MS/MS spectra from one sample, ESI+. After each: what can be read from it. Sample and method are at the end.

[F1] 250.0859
• m/z 57.070 relInt 7.50
• m/z 59.049 relInt 10.69
• m/z 71.086 relInt 4.10
• m/z 73.029 relInt 8.18 label C3H5O2+
• m/z 81.070 relInt 4.84
• m/z 95.086 relInt 14.43
• m/z 105.033 relInt 28.81 label C7H5O+
• m/z 109.101 relInt 4.61
• m/z 121.101 relInt 4.48
• m/z 123.117 relInt 7.22
• m/z 135.080 relInt 7.95
• m/z 161.096 relInt 4.34
• m/z 163.111 relInt 4.42
• m/z 193.122 relInt 13.02
• m/z 204.080 relInt 15.23 label C15H10N+ loss of CH2O2
• m/z 232.076 relInt 100.00 label C16H10NO+ loss of H2O
• m/z 233.079 relInt 11.20
• m/z 250.087 relInt 28.12 label precursor
ID: C16H12NO2+; most likely C16H11NO2 as [M+H]+. No structure assigned. Retention time: 9 s.

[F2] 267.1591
• m/z 55.055 relInt 29.93 label C4H7+
• m/z 57.070 relInt 90.53 label C4H9+
• m/z 67.054 relInt 34.08 label C5H7+
• m/z 69.070 relInt 53.37 label C5H9+
• m/z 71.086 relInt 66.16 label C5H11+
• m/z 73.028 relInt 68.60 label C3H5O2+
• m/z 81.070 relInt 61.72 label C6H9+
• m/z 83.086 relInt 45.65 label C6H11+
• m/z 85.101 relInt 39.77 label C6H13+
• m/z 89.060 relInt 91.89
• m/z 95.086 relInt 100.00 label C7H11+
• m/z 97.101 relInt 37.45 label C7H13+
• m/z 99.044 relInt 40.11 label C5H7O2+
• m/z 109.101 relInt 64.50 label C8H13+
• m/z 133.086 relInt 51.37
• m/z 191.107 relInt 27.37 label C12H15O2+ loss of C3H8O2
• m/z 209.117 relInt 43.99 label C12H17O3+ loss of C3H6O
• m/z 249.148 relInt 48.95 label C15H21O3+ loss of H2O
ID: The ion is C15H23O4+. Retention time: 10 s.

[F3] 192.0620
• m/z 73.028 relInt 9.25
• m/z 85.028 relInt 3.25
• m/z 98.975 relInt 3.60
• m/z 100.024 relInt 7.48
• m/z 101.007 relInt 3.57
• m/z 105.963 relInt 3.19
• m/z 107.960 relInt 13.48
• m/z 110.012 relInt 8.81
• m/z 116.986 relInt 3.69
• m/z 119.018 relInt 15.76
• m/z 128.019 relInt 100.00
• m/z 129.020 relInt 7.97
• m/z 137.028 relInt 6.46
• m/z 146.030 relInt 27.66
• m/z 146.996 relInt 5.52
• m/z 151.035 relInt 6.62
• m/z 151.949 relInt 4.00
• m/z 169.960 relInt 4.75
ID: Not annotated. Retention time: 14 s.

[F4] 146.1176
• m/z 58.065 relInt 2.92
• m/z 60.056 relInt 3.27
• m/z 60.081 relInt 7.11 label C3H10N+ loss of C4H6O2
• m/z 84.044 relInt 3.61
• m/z 84.081 relInt 15.20 label C5H10N+ loss of C2H6O2
• m/z 86.060 relInt 8.94 label C4H8NO+ loss of C3H8O
• m/z 86.096 relInt 5.30 label C5H12N+ loss of C2H4O2
• m/z 87.044 relInt 100.00 label C4H7O2+ loss of C3H9N
• m/z 88.047 relInt 3.30
• m/z 100.076 relInt 7.30 label C5H10NO+ loss of C2H6O
• m/z 104.071 relInt 5.10 label C4H10NO2+ loss of C3H6
• m/z 128.082 relInt 3.55
• m/z 130.050 relInt 3.41
• m/z 130.086 relInt 9.50 label C6H12NO2+ loss of CH4
• m/z 146.117 relInt 50.24 label precursor
ID: The ion is C7H16NO2+. Retention time: 16 s.

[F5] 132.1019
• m/z 69.070 relInt 3.63
• m/z 70.065 relInt 8.69 label C4H8N+ loss of C2H6O2
• m/z 86.096 relInt 100.00 label C5H12N+ loss of CH2O2
• m/z 87.100 relInt 4.17
• m/z 90.055 relInt 37.62 label C3H8NO2+ loss of C3H6
• m/z 116.070 relInt 5.78 label C5H10NO2+ loss of CH4
• m/z 132.102 relInt 10.16 label precursor
ID: The ion is C6H14NO2+. Retention time: 18 s.

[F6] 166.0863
• m/z 74.024 relInt 2.31
• m/z 84.960 relInt 16.41
• m/z 100.023 relInt 2.26
• m/z 102.970 relInt 3.31
• m/z 109.028 relInt 2.69
• m/z 118.086 relInt 2.60
• m/z 120.081 relInt 100.00 label C8H10N+ loss of CH2O2
• m/z 121.084 relInt 6.21
• m/z 123.044 relInt 3.14
• m/z 131.049 relInt 3.59 label C9H7O+ loss of H2O + NH3
• m/z 149.060 relInt 2.11 label C9H9O2+ loss of NH3
• m/z 166.086 relInt 11.21 label precursor
ID: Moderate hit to Phenylalanine, NC(Cc1ccccc1)C(=O)O; C9H11NO2 as [M+H]+. The formula is firmer than the structure. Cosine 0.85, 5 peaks. Retention time: 21 s.

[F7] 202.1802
• m/z 57.070 relInt 0.60
• m/z 62.060 relInt 10.14 label C2H8NO+
• m/z 70.065 relInt 0.90
• m/z 83.085 relInt 0.58 label C6H11+
• m/z 85.065 relInt 1.48 label C5H9O+
• m/z 86.096 relInt 0.96
• m/z 100.076 relInt 0.68
• m/z 102.091 relInt 27.76 label C5H12NO+
• m/z 103.095 relInt 0.72
• m/z 114.066 relInt 0.88
• m/z 116.070 relInt 0.88
• m/z 123.117 relInt 1.49 label C9H15+ loss of C2H9NO2
• m/z 146.117 relInt 1.44 label C7H16NO2+ loss of C4H8
• m/z 161.029 relInt 0.60
• m/z 184.096 relInt 0.58
• m/z 202.180 relInt 100.00 label precursor
ID: [M+H]+ of 4-Hydroxy-1-(2-hydroxyethyl)-2,2,6,6-tetramethylpiperidine (C11H23NO2); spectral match. OCCN1C(C)(C)CC(O)CC1(C)C. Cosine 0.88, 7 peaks. Retention time: 21 s.

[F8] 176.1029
• m/z 61.040 relInt 6.77
• m/z 70.065 relInt 35.57 label C4H8N+
• m/z 72.081 relInt 15.34 label C4H10N+
• m/z 84.044 relInt 12.46 label C4H6NO+ loss of C2H8N2O2
• m/z 84.960 relInt 6.84
• m/z 87.044 relInt 14.38 label C4H7O2+ loss of C2H7N3O
• m/z 97.065 relInt 23.85
• m/z 103.050 relInt 7.70 label C3H7N2O2+ loss of C3H7NO
• m/z 104.045 relInt 23.91
• m/z 113.071 relInt 41.16 label C5H9N2O+ loss of CH5NO2
• m/z 114.055 relInt 7.82 label C5H8NO2+ loss of CH6N2O
• m/z 115.086 relInt 13.93 label C5H11N2O+ loss of CH3NO2
• m/z 116.046 relInt 15.05 label C3H6N3O2+ loss of C3H8O
• m/z 116.071 relInt 14.22 label C5H10NO2+ loss of CH4N2O
• m/z 130.050 relInt 10.44 label C5H8NO3+ loss of CH6N2
• m/z 130.086 relInt 21.78
• m/z 141.091 relInt 24.61
• m/z 159.076 relInt 100.00 label C6H11N2O3+ loss of NH3
ID: C6H14N3O3+; most likely C6H13N3O3 as [M+H]+. No structure assigned. Retention time: 23 s.
Possible structures for C6H13N3O3 [M+H]+ (probability): Citrulline, NC(=O)NCCCC(N)C(=O)O (0.47); something else (0.53)

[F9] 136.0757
• m/z 71.049 relInt 6.20 label C4H7O+ loss of C4H3N
• m/z 79.054 relInt 2.61
• m/z 81.070 relInt 5.87 label C6H9+ loss of C2HNO
• m/z 87.100 relInt 2.28
• m/z 91.054 relInt 71.83 label C7H7+ loss of CH3NO
• m/z 92.057 relInt 3.76
• m/z 93.070 relInt 1.95
• m/z 107.085 relInt 1.78
• m/z 109.065 relInt 7.45 label C7H9O+ loss of HCN
• m/z 110.035 relInt 1.90
• m/z 113.019 relInt 2.73
• m/z 118.065 relInt 4.49 label C8H8N+ loss of H2O
• m/z 119.049 relInt 50.93 label C8H7O+ loss of NH3
• m/z 119.070 relInt 2.01
• m/z 120.052 relInt 2.83
• m/z 122.019 relInt 5.46
• m/z 122.036 relInt 1.73
• m/z 136.076 relInt 100.00 label precursor
ID: The ion is C8H10NO+. Possibly formed in the source. Retention time: 23 s.

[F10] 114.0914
• m/z 55.018 relInt 1.56 label C3H3O+ loss of C3H9N
• m/z 68.050 relInt 5.00 label C4H6N+ loss of C2H6O
• m/z 69.034 relInt 5.63 label C4H5O+ loss of C2H7N
• m/z 69.070 relInt 7.53 label C5H9+ loss of CH3NO
• m/z 70.065 relInt 15.21 label C4H8N+ loss of C2H4O
• m/z 71.049 relInt 1.88 label C4H7O+ loss of C2H5N
• m/z 71.068 relInt 1.50
• m/z 72.044 relInt 1.64 label C3H6NO+ loss of C3H6
• m/z 72.937 relInt 1.64
• m/z 79.054 relInt 4.39 label C6H7+ loss of H2O + NH3
• m/z 83.049 relInt 1.47 label C5H7O+ loss of CH5N
• m/z 86.060 relInt 8.70 label C4H8NO+ loss of C2H4
• m/z 87.044 relInt 2.15
• m/z 96.044 relInt 2.23
• m/z 96.081 relInt 4.01 label C6H10N+ loss of H2O
• m/z 97.028 relInt 3.08
• m/z 97.065 relInt 2.84 label C6H9O+ loss of NH3
• m/z 114.091 relInt 100.00 label precursor
ID: The ion is C6H12NO+. Retention time: 23 s.

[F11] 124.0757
• m/z 67.054 relInt 0.87 label C5H7+ loss of C2H3NO
• m/z 69.034 relInt 0.64 label C4H5O+ loss of C3H5N
• m/z 79.054 relInt 1.82 label C6H7+ loss of CH3NO
• m/z 80.049 relInt 2.75 label C5H6N+ loss of C2H4O
• m/z 81.070 relInt 1.38 label C6H9+ loss of HNCO
• m/z 83.049 relInt 0.81 label C5H7O+ loss of C2H3N
• m/z 95.026 relInt 1.24
• m/z 95.049 relInt 5.19 label C6H7O+ loss of CH3N
• m/z 95.085 relInt 0.64
• m/z 96.044 relInt 5.07 label C5H6NO+ loss of C2H4
• m/z 96.052 relInt 0.87
• m/z 96.080 relInt 0.84 label C6H10N+ loss of CO
• m/z 97.028 relInt 2.25
• m/z 97.065 relInt 2.87 label C6H9O+ loss of HCN
• m/z 107.060 relInt 0.60
• m/z 107.085 relInt 0.62
• m/z 112.039 relInt 0.76
• m/z 124.076 relInt 100.00 label precursor
ID: The ion is C7H10NO+. Retention time: 24 s.

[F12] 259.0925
• m/z 70.065 relInt 4.80 label C4H8N+
• m/z 84.044 relInt 46.14 label C4H6NO+
• m/z 84.081 relInt 8.33 label C5H10N+
• m/z 86.096 relInt 7.45 label C5H12N+
• m/z 97.028 relInt 3.67
• m/z 102.055 relInt 3.87
• m/z 104.107 relInt 5.90
• m/z 116.070 relInt 3.78
• m/z 127.050 relInt 4.14 label C5H7N2O2+
• m/z 130.050 relInt 100.00 label C5H8NO3+
• m/z 147.076 relInt 5.44 label C5H11N2O3+
• m/z 148.060 relInt 6.54 label C5H10NO4+
• m/z 172.942 relInt 5.95
• m/z 190.953 relInt 6.69
• m/z 195.959 relInt 5.98
• m/z 213.969 relInt 6.99
• m/z 241.083 relInt 10.03 label C10H13N2O5+ loss of H2O
• m/z 259.096 relInt 4.42
ID: The ion is C10H15N2O6+. Retention time: 24 s.

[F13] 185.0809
• m/z 84.960 relInt 34.35
• m/z 85.065 relInt 19.67 label C5H9O+
• m/z 97.065 relInt 24.00 label C6H9O+ loss of C3H4O3
• m/z 99.055 relInt 23.88
• m/z 102.091 relInt 18.48
• m/z 109.065 relInt 20.47 label C7H9O+ loss of C2H4O3
• m/z 111.080 relInt 18.80 label C7H11O+ loss of C2H2O3
• m/z 121.065 relInt 22.24 label C8H9O+ loss of CH2O2 + H2O
• m/z 125.060 relInt 85.55 label C7H9O2+ loss of C2H4O2
• m/z 139.075 relInt 37.06 label C8H11O2+ loss of CH2O2
• m/z 140.070 relInt 24.65
• m/z 141.055 relInt 18.73 label C7H9O3+ loss of C2H4O
• m/z 153.054 relInt 100.00 label C8H9O3+ loss of CH4O
• m/z 154.063 relInt 25.24 label C8H10O3+•
• m/z 167.070 relInt 21.85 label C9H11O3+ loss of H2O
• m/z 167.106 relInt 23.78
• m/z 173.051 relInt 33.06
• m/z 185.080 relInt 60.69 label precursor
ID: Level 4: C9H12O4 | [M+H]+. Retention time: 27 s.

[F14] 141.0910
• m/z 55.018 relInt 6.09 label C3H3O+ loss of C5H10O
• m/z 67.054 relInt 5.29 label C5H7+ loss of C3H6O2
• m/z 71.049 relInt 6.28 label C4H7O+ loss of C4H6O
• m/z 81.070 relInt 7.28 label C6H9+ loss of C2H4O2
• m/z 85.028 relInt 4.28 label C4H5O2+ loss of C4H8
• m/z 95.049 relInt 11.88 label C6H7O+ loss of C2H6O
• m/z 95.085 relInt 15.84 label C7H11+ loss of CH2O2
• m/z 97.065 relInt 100.00 label C6H9O+ loss of C2H4O
• m/z 98.060 relInt 7.33
• m/z 98.068 relInt 5.15
• m/z 99.044 relInt 3.93
• m/z 109.028 relInt 8.18
• m/z 113.060 relInt 3.86
• m/z 113.964 relInt 9.31
• m/z 123.080 relInt 6.13 label C8H11O+ loss of H2O
• m/z 124.076 relInt 9.53
• m/z 131.974 relInt 5.85
• m/z 141.091 relInt 13.70 label precursor
ID: The ion is C8H13O2+. Retention time: 27 s.

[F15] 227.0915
• m/z 70.065 relInt 4.95
• m/z 85.065 relInt 5.67 label C5H9O+
• m/z 93.070 relInt 4.29 label C7H9+
• m/z 100.112 relInt 8.76
• m/z 109.101 relInt 3.48
• m/z 116.071 relInt 3.75
• m/z 121.065 relInt 9.27 label C8H9O+
• m/z 131.049 relInt 3.83
• m/z 137.060 relInt 6.67 label C8H9O2+ loss of C3H6O3
• m/z 149.060 relInt 15.48 label C9H9O2+ loss of C2H6O3
• m/z 155.070 relInt 4.30 label C8H11O3+ loss of C3H4O2
• m/z 159.044 relInt 4.54 label C10H7O2+ loss of CH8O3
• m/z 167.070 relInt 100.00 label C9H11O3+ loss of C2H4O2
• m/z 168.075 relInt 3.81
• m/z 177.054 relInt 40.55 label C10H9O3+ loss of CH6O2
• m/z 209.080 relInt 8.78 label C11H13O4+ loss of H2O
• m/z 209.094 relInt 7.35
• m/z 227.090 relInt 10.91 label precursor
ID: C11H15O5+; most likely C11H14O5 as [M+H]+. No structure assigned. Retention time: 28 s.

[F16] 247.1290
• m/z 61.040 relInt 14.17
• m/z 72.081 relInt 94.34 label C4H10N+
• m/z 73.040 relInt 8.83 label C2H5N2O+
• m/z 84.044 relInt 34.33 label C4H6NO+
• m/z 86.096 relInt 14.73 label C5H12N+
• m/z 112.076 relInt 14.12 label C6H10NO+
• m/z 118.086 relInt 100.00 label C5H12NO2+
• m/z 124.087 relInt 13.99
• m/z 130.050 relInt 21.18 label C5H8NO3+
• m/z 132.102 relInt 11.19 label C6H14NO2+
• m/z 145.072 relInt 14.67
• m/z 169.086 relInt 8.25 label C9H13O3+ loss of CH6N2O2
• m/z 184.097 relInt 29.98 label C9H14NO3+ loss of CH5NO2
• m/z 201.123 relInt 11.18 label C9H17N2O3+ loss of CH2O2
• m/z 212.092 relInt 8.73 label C10H14NO4+ loss of H2O + NH3
• m/z 215.089 relInt 46.61
• m/z 230.102 relInt 21.73 label C10H16NO5+ loss of NH3
• m/z 247.132 relInt 22.67
ID: C10H19N2O5+; most likely C10H18N2O5 as [M+H]+. No structure assigned. Retention time: 29 s.
Possible structures for C10H18N2O5 [M+H]+ (probability): gamma-glutamylvaline, CC(C)C(NC(=O)CCC(N)C(=O)O)C(=O)O (0.19); 2-amino-5-[[(1S)-1-carboxybutyl]amino]-5-oxopentanoic acid, CCCC(NC(=O)CCC(N)C(=O)O)C(=O)O (0.08); something else (0.73)

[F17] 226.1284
• m/z 59.049 relInt 16.44 label C3H7O+
• m/z 70.065 relInt 19.17 label C4H8N+
• m/z 81.070 relInt 16.11 label C6H9+
• m/z 84.044 relInt 16.43 label C4H6NO+
• m/z 87.044 relInt 53.08 label C4H7O2+
• m/z 89.060 relInt 36.74 label C4H9O2+
• m/z 95.049 relInt 16.58 label C6H7O+
• m/z 99.044 relInt 16.30 label C5H7O2+
• m/z 100.112 relInt 23.21 label C6H14N+
• m/z 103.039 relInt 66.21 label C4H7O3+
• m/z 111.080 relInt 16.96 label C7H11O+
• m/z 116.071 relInt 34.86 label C5H10NO2+
• m/z 123.080 relInt 16.71
• m/z 163.096 relInt 100.00 label C7H15O4+ loss of CH5NO2
• m/z 167.070 relInt 46.39
• m/z 191.091 relInt 27.17 label C8H15O5+ loss of H2O + NH3
• m/z 195.123 relInt 24.61
• m/z 209.103 relInt 47.63 label C8H17O6+ loss of NH3
ID: Tentative composition C8H20NO6+. Retention time: 33 s.

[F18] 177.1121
• m/z 55.018 relInt 2.17
• m/z 81.034 relInt 3.11
• m/z 81.070 relInt 5.91 label C6H9+ loss of C2H8O4
• m/z 89.060 relInt 10.00 label C4H9O2+ loss of C4H8O2
• m/z 95.086 relInt 6.51 label C7H11+ loss of CH6O4
• m/z 97.065 relInt 87.55 label C6H9O+ loss of C2H8O3
• m/z 98.068 relInt 3.92
• m/z 119.049 relInt 4.14
• m/z 123.080 relInt 10.50 label C8H11O+ loss of 3 H2O
• m/z 128.951 relInt 2.15
• m/z 132.081 relInt 2.05
• m/z 141.091 relInt 100.00 label C8H13O2+ loss of 2 H2O
• m/z 142.094 relInt 5.84
• m/z 146.961 relInt 3.02
• m/z 159.077 relInt 2.65
• m/z 177.112 relInt 2.10 label precursor
ID: The ion is C8H17O4+. Retention time: 34 s.

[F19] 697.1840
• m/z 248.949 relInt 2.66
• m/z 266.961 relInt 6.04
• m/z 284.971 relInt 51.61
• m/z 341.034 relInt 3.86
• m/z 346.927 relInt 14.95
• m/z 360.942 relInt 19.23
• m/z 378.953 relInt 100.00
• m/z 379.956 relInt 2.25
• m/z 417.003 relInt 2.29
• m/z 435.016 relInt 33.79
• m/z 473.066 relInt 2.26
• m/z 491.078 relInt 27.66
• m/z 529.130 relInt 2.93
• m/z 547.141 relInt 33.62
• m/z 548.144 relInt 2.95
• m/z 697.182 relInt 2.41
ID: Unknown. Retention time: 38 s.

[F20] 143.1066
• m/z 55.055 relInt 13.28 label C4H7+ loss of C4H8O2
• m/z 57.070 relInt 8.12 label C4H9+ loss of C4H6O2
• m/z 69.034 relInt 9.66 label C4H5O+ loss of C4H10O
• m/z 71.049 relInt 100.00 label C4H7O+ loss of C4H8O
• m/z 73.065 relInt 14.62 label C4H9O+ loss of C4H6O
• m/z 81.070 relInt 9.44 label C6H9+ loss of C2H6O2
• m/z 83.049 relInt 14.79 label C5H7O+ loss of C3H8O
• m/z 83.085 relInt 15.69 label C6H11+ loss of C2H4O2
• m/z 85.065 relInt 55.37 label C5H9O+ loss of C3H6O
• m/z 97.065 relInt 19.35 label C6H9O+ loss of C2H6O
• m/z 97.101 relInt 28.42 label C7H13+ loss of CH2O2
• m/z 98.060 relInt 11.34
• m/z 107.085 relInt 55.96 label C8H11+ loss of 2 H2O
• m/z 120.024 relInt 25.34
• m/z 125.023 relInt 15.05
• m/z 125.060 relInt 8.23
• m/z 125.096 relInt 52.29 label C8H13O+ loss of H2O
• m/z 143.107 relInt 28.17 label precursor
ID: The ion is C8H15O2+. Retention time: 38 s.

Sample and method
Source given for the study: built environment
Mass spectrometer: Q Exactive
Study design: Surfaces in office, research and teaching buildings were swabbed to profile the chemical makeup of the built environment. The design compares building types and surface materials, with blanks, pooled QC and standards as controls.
Sample metadata: method: C18 positive ESI Q Exactive Plus; surface location: Recycle Container Case; extract: 50% ethanol; setting: teaching building; material: wood surface swab
Data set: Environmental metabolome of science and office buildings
